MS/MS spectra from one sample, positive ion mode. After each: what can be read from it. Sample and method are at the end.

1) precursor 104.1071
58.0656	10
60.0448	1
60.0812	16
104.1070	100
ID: Composition C5H14NO+; not identified further. Likely class: Organonitrogen compounds. Elutes at 0.3 min.
Peak assignments: 104.1070 C5H14NO+ precursor; 60.0812 C3H10N+ (C2H4O lost); 60.0448 C2H6NO+ (C3H8 lost); 58.0656 C3H8N+ (C2H6O lost)

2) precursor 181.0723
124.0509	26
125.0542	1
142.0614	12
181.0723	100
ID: Likely formula C7H8N4O2 ([M+H]+, ion C7H9N4O2+). Elutes at 1.0 min.
Ranked candidates for C7H8N4O2 [M+H]+: Theophylline, Cn1c(=O)c2[nH]cnc2n(C)c1=O 0.44; Paraxanthine, Cn1c(O)nc2ncn(C)c2c1=O 0.09; Cn1c2ncnc-2c(O)n(C)c1=O 0.06; none of these 0.41
Peak assignments: 181.0723 C7H9N4O2+ precursor; 142.0614 C5H8N3O2+ (C2HN lost); 124.0509 C5H6N3O+ (C2H3NO lost)

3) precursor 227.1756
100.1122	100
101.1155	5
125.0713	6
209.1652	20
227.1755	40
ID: Composition C12H23N2O2+; not identified further. Elutes at 1.3 min.
Peak assignments: 227.1755 C12H23N2O2+ precursor; 209.1652 C12H21N2O+ (H2O lost); 125.0713 C6H9N2O+; 100.1122 C6H14N+

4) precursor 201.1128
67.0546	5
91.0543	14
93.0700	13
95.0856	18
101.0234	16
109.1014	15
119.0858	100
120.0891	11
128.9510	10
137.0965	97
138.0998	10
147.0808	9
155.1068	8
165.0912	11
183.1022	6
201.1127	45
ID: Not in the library, but it fragments like Azelaic acid (O=C(O)CCCCCCCC(=O)O) offset by +12.0000 = +C. 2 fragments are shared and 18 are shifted. Likely C10H16O4, observed as [M+H]+. Treat the relationship as a lead only. Elutes at 2.9 min.
Peak assignments: 201.1127 C10H17O4+ precursor; 183.1022 C10H15O3+ (H2O lost); 165.0912 C10H13O2+ (2 H2O lost); 155.1068 C9H15O2+ (CH2O2 lost); 147.0808 C10H11O+ (3 H2O lost); 137.0965 C9H13O+ (CH2O2 + H2O lost); 119.0858 C9H11+ (CH6O4 lost); 109.1014 C8H13+ (C2H4O4 lost); 95.0856 C7H11+; 93.0700 C7H9+; 91.0543 C7H7+; 67.0546 C5H7+

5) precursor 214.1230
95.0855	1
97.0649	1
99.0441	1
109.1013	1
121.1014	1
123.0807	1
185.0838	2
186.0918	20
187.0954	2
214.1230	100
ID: Best ion formula, uncertain: C14H16NO+. Elutes at 3.0 min.
Peak assignments: 214.1230 C14H16NO+ precursor; 186.0918 C12H12NO+ (C2H4 lost); 123.0807 C8H11O+ (C6H5N lost); 121.1014 C9H13+ (C5H3NO lost); 109.1013 C8H13+; 97.0649 C6H9O+; 95.0855 C7H11+

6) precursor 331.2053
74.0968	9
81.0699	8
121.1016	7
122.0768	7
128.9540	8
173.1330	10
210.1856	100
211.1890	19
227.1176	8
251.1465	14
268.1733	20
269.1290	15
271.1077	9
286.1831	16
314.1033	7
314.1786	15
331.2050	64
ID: Composition C16H31N2O3S+; not identified further. Likely class: Carboxylic acids and derivatives. Elutes at 3.3 min.
Peak assignments: 331.2050 C16H31N2O3S+ precursor; 314.1786 C16H28NO3S+ (NH3 lost); 286.1831 C15H28NO2S+ (CH3NO lost); 268.1733 C15H26NOS+ (CH5NO2 lost); 251.1465 C15H23OS+ (CH8N2O2 lost); 210.1856 C13H24NO+; 173.1330 C13H17+; 121.1016 C9H13+; 81.0699 C6H9+; 74.0968 C4H12N+

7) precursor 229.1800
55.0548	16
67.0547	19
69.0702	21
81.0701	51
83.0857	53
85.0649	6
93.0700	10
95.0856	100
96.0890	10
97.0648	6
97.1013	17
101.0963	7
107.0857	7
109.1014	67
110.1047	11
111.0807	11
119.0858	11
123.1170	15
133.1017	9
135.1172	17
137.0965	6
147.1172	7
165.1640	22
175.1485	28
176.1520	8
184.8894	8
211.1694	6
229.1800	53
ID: Composition C13H25O3+; not identified further. Elutes at 4.5 min.
Peak assignments: 229.1800 C13H25O3+ precursor; 211.1694 C13H23O2+ (H2O lost); 175.1485 C13H19+ (3 H2O lost); 165.1640 C12H21+ (CH2O2 + H2O lost); 147.1172 C11H15+ (C2H10O3 lost); 135.1172 C10H15+ (C3H10O3 lost); 133.1017 C10H13+ (C3H12O3 lost); 123.1170 C9H15+; 119.0858 C9H11+; 111.0807 C7H11O+; 109.1014 C8H13+; 107.0857 C8H11+; 101.0963 C6H13O+; 97.1013 C7H13+; 97.0648 C6H9O+; 95.0856 C7H11+; 93.0700 C7H9+; 85.0649 C5H9O+; 83.0857 C6H11+; 81.0701 C6H9+; 69.0702 C5H9+; 67.0547 C5H7+; 55.0548 C4H7+

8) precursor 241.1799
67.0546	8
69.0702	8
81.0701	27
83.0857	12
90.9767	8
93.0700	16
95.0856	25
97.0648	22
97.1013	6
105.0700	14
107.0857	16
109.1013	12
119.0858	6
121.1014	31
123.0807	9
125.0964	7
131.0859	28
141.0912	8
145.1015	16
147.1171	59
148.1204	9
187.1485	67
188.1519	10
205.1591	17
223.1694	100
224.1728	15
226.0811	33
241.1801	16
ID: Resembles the [M+H]+ spectrum of FA 18:2;O (m/z 297.2424); the precursor differs by -C4H8. (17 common, 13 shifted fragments) Likely C14H24O3, observed as [M+H]+. The formula is firmer than the structure. Elutes at 4.5 min.
Peak assignments: 241.1801 C14H25O3+ precursor; 223.1694 C14H23O2+ (H2O lost); 205.1591 C14H21O+ (2 H2O lost); 187.1485 C14H19+ (3 H2O lost); 147.1171 C11H15+ (C3H10O3 lost); 145.1015 C11H13+ (C3H12O3 lost); 141.0912 C8H13O2+; 131.0859 C10H11+; 125.0964 C8H13O+; 123.0807 C8H11O+; 121.1014 C9H13+; 119.0858 C9H11+; 109.1013 C8H13+; 107.0857 C8H11+; 105.0700 C8H9+; 97.1013 C7H13+; 97.0648 C6H9O+; 95.0856 C7H11+; 93.0700 C7H9+; 83.0857 C6H11+; 81.0701 C6H9+; 67.0546 C5H7+

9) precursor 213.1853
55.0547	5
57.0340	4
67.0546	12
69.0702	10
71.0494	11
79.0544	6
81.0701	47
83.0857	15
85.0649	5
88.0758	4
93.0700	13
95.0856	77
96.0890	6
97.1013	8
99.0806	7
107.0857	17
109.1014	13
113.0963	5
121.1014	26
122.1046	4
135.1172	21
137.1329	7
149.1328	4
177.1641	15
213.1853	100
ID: Likely formula C13H24O2 ([M+H]+, ion C13H25O2+). Elutes at 4.7 min.
Peak assignments: 213.1853 C13H25O2+ precursor; 177.1641 C13H21+ (2 H2O lost); 149.1328 C11H17+ (C2H8O2 lost); 137.1329 C10H17+ (C3H8O2 lost); 135.1172 C10H15+ (C3H10O2 lost); 113.0963 C7H13O+; 109.1014 C8H13+; 107.0857 C8H11+; 99.0806 C6H11O+; 97.1013 C7H13+; 95.0856 C7H11+; 93.0700 C7H9+; 85.0649 C5H9O+; 83.0857 C6H11+; 81.0701 C6H9+; 79.0544 C6H7+; 71.0494 C4H7O+; 69.0702 C5H9+; 67.0546 C5H7+; 57.0340 C3H5O+; 55.0547 C4H7+

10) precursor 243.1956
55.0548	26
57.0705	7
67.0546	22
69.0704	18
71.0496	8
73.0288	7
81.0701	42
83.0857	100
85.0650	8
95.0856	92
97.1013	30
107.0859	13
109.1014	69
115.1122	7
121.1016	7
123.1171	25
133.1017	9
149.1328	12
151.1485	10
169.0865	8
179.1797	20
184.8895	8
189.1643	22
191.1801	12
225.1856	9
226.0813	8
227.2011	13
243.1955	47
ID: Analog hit: FA 18:2;O | [M+H]+ | delta -54.0470 | -C4H6. 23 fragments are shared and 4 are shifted. Ion C14H27O3+, neutral C14H26O3. The link is tentative. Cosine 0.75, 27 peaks. Elutes at 4.8 min.
Peak assignments: 243.1955 C14H27O3+ precursor; 225.1856 C14H25O2+ (H2O lost); 189.1643 C14H21+ (3 H2O lost); 149.1328 C11H17+ (C3H10O3 lost); 133.1017 C10H13+; 123.1171 C9H15+; 121.1016 C9H13+; 109.1014 C8H13+; 107.0859 C8H11+; 97.1013 C7H13+; 95.0856 C7H11+; 85.0650 C5H9O+; 83.0857 C6H11+; 81.0701 C6H9+; 71.0496 C4H7O+; 69.0704 C5H9+; 67.0546 C5H7+; 57.0705 C4H9+; 55.0548 C4H7+

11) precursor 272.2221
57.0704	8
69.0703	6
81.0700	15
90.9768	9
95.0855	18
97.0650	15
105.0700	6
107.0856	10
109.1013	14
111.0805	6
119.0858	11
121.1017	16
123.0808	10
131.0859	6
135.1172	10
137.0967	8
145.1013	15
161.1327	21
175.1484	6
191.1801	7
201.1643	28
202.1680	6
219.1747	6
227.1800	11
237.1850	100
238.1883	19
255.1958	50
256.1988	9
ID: Composition C15H30NO3+; not identified further. Elutes at 4.8 min.
Peak assignments: 255.1958 C15H27O3+ (NH3 lost); 237.1850 C15H25O2+ (H2O + NH3 lost); 219.1747 C15H23O+ (2 H2O + NH3 lost); 201.1643 C15H21+ (H9NO3 lost); 191.1801 C14H23+ (CH7NO3 lost); 175.1484 C13H19+ (C2H11NO3 lost); 161.1327 C12H17+; 145.1013 C11H13+; 137.0967 C9H13O+; 135.1172 C10H15+; 131.0859 C10H11+; 123.0808 C8H11O+; 121.1017 C9H13+; 119.0858 C9H11+; 111.0805 C7H11O+; 109.1013 C8H13+; 107.0856 C8H11+; 105.0700 C8H9+; 97.0650 C6H9O+; 95.0855 C7H11+; 81.0700 C6H9+; 69.0703 C5H9+; 57.0704 C4H9+

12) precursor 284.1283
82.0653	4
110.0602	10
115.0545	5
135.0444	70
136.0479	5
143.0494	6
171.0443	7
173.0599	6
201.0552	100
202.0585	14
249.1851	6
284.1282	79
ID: Level 3: related to the [M+H]+ ion of Piperine, O=C(C=CC=Cc1ccc2c(c1)OCO2)N1CCCCC1, with -H2 (-2.0157 Da). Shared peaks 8, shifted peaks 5. Ion C17H18NO3+, neutral C17H17NO3. The scaffold is a hypothesis. Elutes at 4.8 min.
Peak assignments: 284.1282 C17H18NO3+ precursor; 201.0552 C12H9O3+ (C5H9N lost); 173.0599 C11H9O2+; 171.0443 C11H7O2+; 143.0494 C10H7O+; 135.0444 C8H7O2+; 115.0545 C9H7+; 110.0602 C6H8NO+; 82.0653 C5H8N+

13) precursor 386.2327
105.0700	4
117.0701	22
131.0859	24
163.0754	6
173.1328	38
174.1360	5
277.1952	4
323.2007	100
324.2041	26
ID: Composition C23H32NO4+; not identified further. Likely class: Prenol lipids. Elutes at 5.0 min.
Peak assignments: 323.2007 C22H27O2+ (CH5NO2 lost); 277.1952 C21H25+; 173.1328 C13H17+; 163.0754 C10H11O2+; 131.0859 C10H11+; 117.0701 C9H9+; 105.0700 C8H9+

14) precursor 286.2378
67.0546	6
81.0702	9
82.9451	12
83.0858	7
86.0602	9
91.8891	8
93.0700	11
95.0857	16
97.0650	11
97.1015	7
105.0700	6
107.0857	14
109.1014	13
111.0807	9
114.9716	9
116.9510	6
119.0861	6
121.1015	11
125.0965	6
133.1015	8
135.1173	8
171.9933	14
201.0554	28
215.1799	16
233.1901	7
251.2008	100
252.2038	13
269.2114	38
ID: Likely formula C16H28O3 ([M+NH4]+, ion C16H32NO3+). Elutes at 5.1 min.
Ranked candidates for C16H28O3 [M+NH4]+: O=C(O)CCCCCCCCCCC1CCC(=O)C1 (in silico) 0.07; 11-(2-oxocyclopentyl)undecanoic acid, O=C(O)CCCCCCCCCCC1CCCC1=O 0.03; none of these 0.90
Peak assignments: 269.2114 C16H29O3+ (NH3 lost); 251.2008 C16H27O2+ (H2O + NH3 lost); 233.1901 C16H25O+ (2 H2O + NH3 lost); 215.1799 C16H23+ (H9NO3 lost); 135.1173 C10H15+; 133.1015 C10H13+; 125.0965 C8H13O+; 121.1015 C9H13+; 119.0861 C9H11+; 111.0807 C7H11O+; 109.1014 C8H13+; 107.0857 C8H11+; 105.0700 C8H9+; 97.1015 C7H13+; 97.0650 C6H9O+; 95.0857 C7H11+; 93.0700 C7H9+; 83.0858 C6H11+; 81.0702 C6H9+; 67.0546 C5H7+

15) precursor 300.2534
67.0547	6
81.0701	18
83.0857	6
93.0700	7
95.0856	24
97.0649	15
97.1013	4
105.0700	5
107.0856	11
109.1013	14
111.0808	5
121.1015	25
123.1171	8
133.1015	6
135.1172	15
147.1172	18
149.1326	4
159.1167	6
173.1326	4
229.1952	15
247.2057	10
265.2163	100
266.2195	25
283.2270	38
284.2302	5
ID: Likely formula C17H30O3 ([M+NH4]+, ion C17H34NO3+). Elutes at 5.4 min.
Peak assignments: 283.2270 C17H31O3+ (NH3 lost); 265.2163 C17H29O2+ (H2O + NH3 lost); 247.2057 C17H27O+ (2 H2O + NH3 lost); 229.1952 C17H25+ (H9NO3 lost); 159.1167 C12H15+; 149.1326 C11H17+; 147.1172 C11H15+; 135.1172 C10H15+; 133.1015 C10H13+; 123.1171 C9H15+; 121.1015 C9H13+; 111.0808 C7H11O+; 109.1013 C8H13+; 107.0856 C8H11+; 105.0700 C8H9+; 97.1013 C7H13+; 97.0649 C6H9O+; 95.0856 C7H11+; 93.0700 C7H9+; 83.0857 C6H11+; 81.0701 C6H9+; 67.0547 C5H7+

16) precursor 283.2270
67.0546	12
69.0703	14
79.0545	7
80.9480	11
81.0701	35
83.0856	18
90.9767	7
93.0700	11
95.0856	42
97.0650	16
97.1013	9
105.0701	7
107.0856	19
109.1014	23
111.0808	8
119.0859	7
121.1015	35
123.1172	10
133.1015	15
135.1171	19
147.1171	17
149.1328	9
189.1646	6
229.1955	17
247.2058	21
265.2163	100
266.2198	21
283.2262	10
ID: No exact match. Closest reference: FA 16:1 ([M+H-H2O]+ 237.2213), shifted by +46.0055 (+CH2O2). (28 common, 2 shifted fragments) Ion formula C17H31O3+. Treat the relationship as a lead only. Possibly an in-source product of scan 15. Elutes at 5.4 min.
Peak assignments: 283.2262 C17H31O3+ precursor; 265.2163 C17H29O2+ (H2O lost); 149.1328 C11H17+; 135.1171 C10H15+; 133.1015 C10H13+; 123.1172 C9H15+; 121.1015 C9H13+; 119.0859 C9H11+; 111.0808 C7H11O+; 109.1014 C8H13+; 107.0856 C8H11+; 105.0701 C8H9+; 97.1013 C7H13+; 97.0650 C6H9O+; 95.0856 C7H11+; 93.0700 C7H9+; 83.0856 C6H11+; 81.0701 C6H9+; 79.0545 C6H7+; 69.0703 C5H9+; 67.0546 C5H7+

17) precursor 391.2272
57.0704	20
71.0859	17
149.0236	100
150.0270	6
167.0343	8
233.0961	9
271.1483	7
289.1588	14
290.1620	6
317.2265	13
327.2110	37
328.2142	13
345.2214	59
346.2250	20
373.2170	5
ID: Best ion formula, uncertain: C26H31O3+. Elutes at 6.2 min.
Peak assignments: 373.2170 C26H29O2+ (H2O lost); 345.2214 C25H29O+ (CH2O2 lost); 327.2110 C25H27+ (CH2O2 + H2O lost); 317.2265 C24H29+ (C2H2O3 lost); 289.1588 C21H21O+; 271.1483 C21H19+; 233.0961 C17H13O+; 149.0236 C8H5O3+; 71.0859 C5H11+; 57.0704 C4H9+

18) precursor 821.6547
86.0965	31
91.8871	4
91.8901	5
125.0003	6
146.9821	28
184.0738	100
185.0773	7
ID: Composition C46H91N2NaO6P+; not identified further. Elutes at 6.9 min.
Peak assignments: 146.9821 C2H5NaO4P+; 86.0965 C5H12N+

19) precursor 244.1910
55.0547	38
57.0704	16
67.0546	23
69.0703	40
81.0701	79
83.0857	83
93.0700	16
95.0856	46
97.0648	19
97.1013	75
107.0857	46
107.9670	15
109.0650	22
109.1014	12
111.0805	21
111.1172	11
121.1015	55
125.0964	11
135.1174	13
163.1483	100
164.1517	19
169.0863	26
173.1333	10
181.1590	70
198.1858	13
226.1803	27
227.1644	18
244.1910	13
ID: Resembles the [M+H]+ spectrum of Brassylic acid (O=C(O)CCCCCCCCCCCC(=O)O, m/z 245.1747); the precursor differs by +HN -O. 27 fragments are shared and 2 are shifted. Likely C13H25NO3, observed as [M+H]+. Probably O replaced by NH (such as acid to amide); the site is not known. The link is tentative. Elutes at 6.9 min.
Peak assignments: 244.1910 C13H26NO3+ precursor; 227.1644 C13H23O3+ (NH3 lost); 226.1803 C13H24NO2+ (H2O lost); 198.1858 C12H24NO+ (CH2O2 lost); 181.1590 C12H21O+ (CH5NO2 lost); 173.1333 C13H17+ (H9NO3 lost); 163.1483 C12H19+ (CH7NO3 lost); 135.1174 C10H15+; 125.0964 C8H13O+; 121.1015 C9H13+; 111.0805 C7H11O+; 109.1014 C8H13+; 107.0857 C8H11+; 97.1013 C7H13+; 97.0648 C6H9O+; 95.0856 C7H11+; 93.0700 C7H9+; 83.0857 C6H11+; 81.0701 C6H9+; 69.0703 C5H9+; 67.0546 C5H7+; 57.0704 C4H9+; 55.0547 C4H7+

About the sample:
Sample origin: Homo sapiens
MS platform: Q Exactive
Study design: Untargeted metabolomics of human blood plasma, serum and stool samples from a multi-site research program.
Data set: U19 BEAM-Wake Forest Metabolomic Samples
Keywords: Serum, Plasma, Fecal
MassIVE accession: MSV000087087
